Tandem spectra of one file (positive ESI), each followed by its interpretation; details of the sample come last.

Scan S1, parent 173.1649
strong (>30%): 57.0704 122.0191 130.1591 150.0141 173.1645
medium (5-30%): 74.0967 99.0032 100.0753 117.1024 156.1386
C9H21N2O+; most likely C9H20N2O as [M+H]+. No structure assigned. Class: Organic carbonic acids and derivatives. (p = 0.98). Observed at 4.2 min.
Possible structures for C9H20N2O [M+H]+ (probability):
- 1,1-dibutylurea, CCCCN(CCCC)C(N)=O (10%)
- something else (90%)

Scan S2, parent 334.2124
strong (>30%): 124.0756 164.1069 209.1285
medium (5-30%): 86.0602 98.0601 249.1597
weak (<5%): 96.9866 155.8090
C18H28N3O3+; most likely C18H27N3O3 as [M+H]+. No structure assigned. (p = 0.92). Observed at 2.8 min.
Possible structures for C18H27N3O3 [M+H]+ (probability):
- O=C1CCCN1C=CCC(CCN1CCCC1=O)N1CCCC1=O (in silico) (7%)
- O=C1CCCN1C1CC(N2CCCC2=O)CC(N2CCCC2=O)C1 (in silico) (3%)
- something else (90%)

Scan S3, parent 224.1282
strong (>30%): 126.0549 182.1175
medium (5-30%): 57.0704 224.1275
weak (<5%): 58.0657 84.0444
Composition C12H18NO3+; not identified further. (p = 0.99). Observed at 3.6 min.

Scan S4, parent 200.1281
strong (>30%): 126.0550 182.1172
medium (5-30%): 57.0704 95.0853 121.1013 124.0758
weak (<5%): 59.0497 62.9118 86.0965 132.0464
Composition C10H18NO3+; not identified further. (p = 1.00). Observed at 4.2 min.

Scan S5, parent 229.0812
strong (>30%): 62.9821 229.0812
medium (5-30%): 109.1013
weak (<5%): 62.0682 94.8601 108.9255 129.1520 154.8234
No annotation. Observed at 4.2 min.

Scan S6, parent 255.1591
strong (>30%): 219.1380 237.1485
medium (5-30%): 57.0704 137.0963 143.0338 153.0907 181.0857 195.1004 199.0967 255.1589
C14H23O4+; most likely C14H22O4 as [M+H]+. No structure assigned. (p = 0.97). Observed at 4.3 min.
Possible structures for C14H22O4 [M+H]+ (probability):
- CC(C)CCC(=O)C1=C(O)C(CC(C)C)OC1=O (11%)
- CC(C)CCC1OC(=O)C(C(=O)CC(C)C)=C1O (10%)
- something else (79%)

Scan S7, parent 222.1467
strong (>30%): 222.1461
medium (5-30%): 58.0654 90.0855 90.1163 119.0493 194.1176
Unassigned. Observed at 3.7 min.

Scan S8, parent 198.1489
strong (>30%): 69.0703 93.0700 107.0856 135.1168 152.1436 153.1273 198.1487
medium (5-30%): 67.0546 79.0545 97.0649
Peaks explained: 152.1436 C10H18N+, 135.1168 C10H15+, 107.0856 C8H11+, 69.0703 C5H9+. Composition C11H20NO2+; not identified further. (p = 1.00). Observed at 3.5 min.
Possible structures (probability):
- azacyclododecane-2,12-dione, O=C1CCCCCCCCCC(=O)N1 as [M+H]+ (9%)
- 11-amino-11-oxoundecanoic acid, NC(=O)CCCCCCCCCC(=O)O as [M+H-H2O]+ (in silico) (3%)
- something else (88%)

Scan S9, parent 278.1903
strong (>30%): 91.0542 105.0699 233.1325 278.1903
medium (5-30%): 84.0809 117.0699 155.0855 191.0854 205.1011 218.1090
Level 2: Amitriptyline | C20H23N | [M+H]+ | CN(C)CCC=C1c2ccccc2CCc2ccccc21. Observed at 4.4 min.

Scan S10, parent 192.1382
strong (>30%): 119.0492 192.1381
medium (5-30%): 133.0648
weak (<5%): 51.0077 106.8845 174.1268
Peaks explained: 174.1268 C12H16N+, 133.0648 C9H9O+, 119.0492 C8H7O+. Composition C12H18NO+; not identified further. (p = 1.00). Observed at 4.5 min.

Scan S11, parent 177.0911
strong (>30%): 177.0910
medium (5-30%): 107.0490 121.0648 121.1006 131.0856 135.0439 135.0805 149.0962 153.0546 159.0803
Composition C11H13O2+; not identified further. (p = 0.99). Observed at 4.0 min.

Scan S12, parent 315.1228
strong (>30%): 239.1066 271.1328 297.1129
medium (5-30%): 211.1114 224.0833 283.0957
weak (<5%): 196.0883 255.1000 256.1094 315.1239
C18H19O5+; most likely C18H18O5 as [M+H]+. No structure assigned. (p = 0.85). Observed at 4.3 min.

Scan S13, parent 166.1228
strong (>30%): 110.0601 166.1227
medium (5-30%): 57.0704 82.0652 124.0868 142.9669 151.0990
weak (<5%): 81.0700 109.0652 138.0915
Composition C10H16NO+; not identified further. (p = 0.99). Observed at 3.9 min.

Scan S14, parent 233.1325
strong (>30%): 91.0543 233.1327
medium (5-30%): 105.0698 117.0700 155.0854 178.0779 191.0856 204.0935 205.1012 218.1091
Fragment formulas: 191.0856 C15H11+, 117.0700 C9H9+, 105.0698 C8H9+, 91.0543 C7H7+. Composition C18H17+; not identified further. (p = 1.00). Observed at 4.4 min.

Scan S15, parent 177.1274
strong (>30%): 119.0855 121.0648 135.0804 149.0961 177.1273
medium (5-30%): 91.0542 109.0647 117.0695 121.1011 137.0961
Assigned ions: 149.0961 C10H13O+, 135.0804 C9H11O+, 119.0855 C9H11+. Composition C12H17O+; not identified further. (p = 1.00). Observed at 4.5 min.

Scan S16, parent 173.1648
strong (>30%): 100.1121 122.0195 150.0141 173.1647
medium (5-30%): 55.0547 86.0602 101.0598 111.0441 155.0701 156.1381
Composition C9H21N2O+; not identified further. May be an in-source fragment. (p = 0.98). Observed at 2.7 min.

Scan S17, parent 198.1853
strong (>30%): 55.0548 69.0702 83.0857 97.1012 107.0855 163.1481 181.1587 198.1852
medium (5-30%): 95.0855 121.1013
Fragment formulas: 163.1481 C12H19+, 97.1012 C7H13+, 83.0857 C6H11+. Composition C12H24NO+; not identified further. (p = 1.00). Observed at 4.4 min.

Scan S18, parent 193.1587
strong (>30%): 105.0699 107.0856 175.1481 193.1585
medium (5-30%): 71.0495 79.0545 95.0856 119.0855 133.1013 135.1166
Main product ions: 175.1481 C13H19+, 107.0856 C8H11+, 105.0699 C8H9+. Composition C13H21O+; not identified further. (p = 1.00). Observed at 3.5 min.

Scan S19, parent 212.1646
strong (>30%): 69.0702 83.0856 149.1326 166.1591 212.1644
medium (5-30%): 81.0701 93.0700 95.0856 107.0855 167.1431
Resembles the [M+H-H2O]+ spectrum of Dodecanedioic acid (O=C(O)CCCCCCCCCCC(=O)O, m/z 213.1485); the precursor differs by +HN -O. Ion formula C12H22NO2+. The link is tentative. Observed at 4.0 min.

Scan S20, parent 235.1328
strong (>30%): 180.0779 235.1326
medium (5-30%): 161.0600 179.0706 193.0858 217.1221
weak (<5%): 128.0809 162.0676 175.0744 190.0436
Composition C14H19O3+; not identified further. (p = 1.00). Observed at 3.3 min.

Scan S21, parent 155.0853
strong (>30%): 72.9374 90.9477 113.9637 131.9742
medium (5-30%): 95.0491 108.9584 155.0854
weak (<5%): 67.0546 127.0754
Unknown. Observed at 4.4 min.

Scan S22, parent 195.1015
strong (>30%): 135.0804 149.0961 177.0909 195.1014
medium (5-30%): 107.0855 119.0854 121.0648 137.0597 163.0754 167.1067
C11H15O3+; most likely C11H14O3 as [M+H]+. No structure assigned. (p = 0.89). Observed at 4.5 min.

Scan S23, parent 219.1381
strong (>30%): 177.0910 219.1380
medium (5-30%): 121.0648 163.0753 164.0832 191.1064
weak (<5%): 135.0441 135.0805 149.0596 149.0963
Peaks explained: 191.1064 C12H15O2+, 177.0910 C11H13O2+, 163.0753 C10H11O2+. Composition C14H19O2+; not identified further. (p = 0.99). Observed at 4.0 min.
Possible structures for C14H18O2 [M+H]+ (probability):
- 2,2,7,7-tetramethyl-3,6-dihydrofuro[3,2-g][1]benzofuran, CC1(C)Cc2ccc3c(c2O1)OC(C)(C)C3 (6%)
- 3,8-dimethyl-2,3,4,7,8,9-hexahydropyrano[2,3-g]chromene, CC1COc2cc3c(cc2C1)OCC(C)C3 (5%)
- 2,2-dimethyl-7-(2-methylprop-2-enoxy)-3H-1-benzofuran, C=C(C)COc1cccc2c1OC(C)(C)C2 (4%)
- something else (85%)

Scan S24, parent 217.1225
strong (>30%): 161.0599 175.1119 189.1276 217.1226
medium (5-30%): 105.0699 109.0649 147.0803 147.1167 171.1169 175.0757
Fragments: 189.1276 C13H17O+, 175.1119 C12H15O+, 171.1169 C13H15+, 161.0599 C10H9O2+. Composition C14H17O2+; not identified further. (p = 1.00). Observed at 4.1 min.

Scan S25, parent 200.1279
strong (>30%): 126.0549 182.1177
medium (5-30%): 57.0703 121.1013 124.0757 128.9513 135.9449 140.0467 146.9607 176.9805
Composition C10H18NO3+; not identified further. (p = 1.00). Observed at 1.9 min.

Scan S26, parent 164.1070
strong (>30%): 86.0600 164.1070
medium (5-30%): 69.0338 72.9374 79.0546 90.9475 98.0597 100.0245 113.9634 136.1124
Peaks explained: 86.0600 C4H8NO+, 79.0546 C6H7+. Composition C10H14NO+; not identified further. (p = 0.99). Observed at 2.8 min.

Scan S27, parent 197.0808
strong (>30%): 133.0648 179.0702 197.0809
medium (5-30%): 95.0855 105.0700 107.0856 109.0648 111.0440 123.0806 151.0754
Composition C10H13O4+; not identified further. (p = 1.00). Observed at 4.6 min.

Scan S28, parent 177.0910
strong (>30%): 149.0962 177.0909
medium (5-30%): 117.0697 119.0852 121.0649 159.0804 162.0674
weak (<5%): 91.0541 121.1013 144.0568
Fragments: 159.0804 C11H11O+, 149.0962 C10H13O+, 119.0852 C9H11+. Composition C11H13O2+; not identified further. (p = 1.00). Observed at 4.5 min.

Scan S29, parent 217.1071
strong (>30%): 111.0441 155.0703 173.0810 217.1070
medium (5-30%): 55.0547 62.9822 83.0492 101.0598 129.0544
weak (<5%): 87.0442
C10H17O5+; most likely C10H16O5 as [M+H]+. No structure assigned. (p = 0.80). Observed at 2.8 min.
Possible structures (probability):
- Lactone G (AA-DEG), O=C1CCCCC(=O)OCCOCCO1 as [M+H]+ (30%)
- bis(2-hydroxyethyl) hexanedioate, O=C(CCCCC(=O)OCCO)OCCO as [M+H-H2O]+ (17%)
- something else (53%)

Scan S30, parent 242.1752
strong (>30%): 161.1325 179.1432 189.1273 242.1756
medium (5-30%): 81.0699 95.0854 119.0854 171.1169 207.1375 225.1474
Fragment formulas: 189.1273 C13H17O+, 179.1432 C12H19O+, 161.1325 C12H17+. Composition C13H24NO3+; not identified further. (p = 0.99). Observed at 3.8 min.

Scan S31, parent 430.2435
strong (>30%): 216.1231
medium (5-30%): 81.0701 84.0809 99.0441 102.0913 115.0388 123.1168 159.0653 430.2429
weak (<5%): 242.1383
Composition C21H36NO8+; not identified further. (p = 0.99). Observed at 3.2 min.

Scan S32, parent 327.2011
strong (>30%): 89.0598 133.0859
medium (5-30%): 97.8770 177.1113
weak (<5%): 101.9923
heptaethylene glycol, OCCOCCOCCOCCOCCOCCOCCO; C14H30O8, [M+H]+. No standard was run. Class: Organooxygen compounds. (p = 0.97). Observed at 2.2 min.
Possible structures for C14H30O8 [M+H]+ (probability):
- heptaethylene glycol, OCCOCCOCCOCCOCCOCCOCCO (97%)
- something else (3%)

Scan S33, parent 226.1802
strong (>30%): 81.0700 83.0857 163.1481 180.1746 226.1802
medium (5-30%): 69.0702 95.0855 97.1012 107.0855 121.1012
Fragment formulas: 180.1746 C12H22N+, 163.1481 C12H19+, 81.0700 C6H9+. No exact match. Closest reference: FA 13:1;O2 ([M+H-H2O]+ 227.1642), shifted by -0.9840 (+HN -O). That gives C13H24NO2+. Probably O replaced by NH (such as acid to amide); the site is not known. The scaffold is a hypothesis. Observed at 4.3 min.

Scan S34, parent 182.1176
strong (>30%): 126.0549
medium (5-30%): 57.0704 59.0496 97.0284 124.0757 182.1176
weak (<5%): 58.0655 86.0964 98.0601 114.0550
Fragment formulas: 126.0549 C6H8NO2+, 57.0704 C4H9+. Composition C10H16NO2+; not identified further. (p = 1.00). Observed at 1.9 min.

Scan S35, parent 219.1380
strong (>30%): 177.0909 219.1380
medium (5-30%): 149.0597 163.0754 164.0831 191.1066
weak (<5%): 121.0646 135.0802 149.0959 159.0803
Assigned ions: 191.1066 C12H15O2+, 177.0909 C11H13O2+, 163.0754 C10H11O2+, 149.0597 C9H9O2+, 121.0646 C8H9O+. Composition C14H19O2+; not identified further. May be an in-source fragment. (p = 0.99). Observed at 3.1 min.

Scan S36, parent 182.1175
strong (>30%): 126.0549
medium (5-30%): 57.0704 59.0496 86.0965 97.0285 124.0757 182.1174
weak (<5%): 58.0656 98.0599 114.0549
Composition C10H16NO2+; not identified further. (p = 1.00). Observed at 2.5 min.

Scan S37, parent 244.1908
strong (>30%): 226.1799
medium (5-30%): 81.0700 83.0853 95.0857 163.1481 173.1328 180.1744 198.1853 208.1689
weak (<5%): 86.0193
C13H26NO3+; most likely C13H25NO3 as [M+H]+. No structure assigned. Class: Fatty Acyls. (p = 0.96). Observed at 4.4 min.
Possible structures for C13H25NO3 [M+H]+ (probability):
- 13-amino-13-oxotridecanoic acid, NC(=O)CCCCCCCCCCCC(=O)O (in silico) (21%)
- something else (79%)

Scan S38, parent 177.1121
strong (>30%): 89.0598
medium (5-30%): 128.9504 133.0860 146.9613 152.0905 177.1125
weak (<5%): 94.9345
Composition C8H17O4+; not identified further. (p = 0.98). Observed at 0.5 min.

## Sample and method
Source given for the study: environmental samples
MS platform: Q Exactive
Method: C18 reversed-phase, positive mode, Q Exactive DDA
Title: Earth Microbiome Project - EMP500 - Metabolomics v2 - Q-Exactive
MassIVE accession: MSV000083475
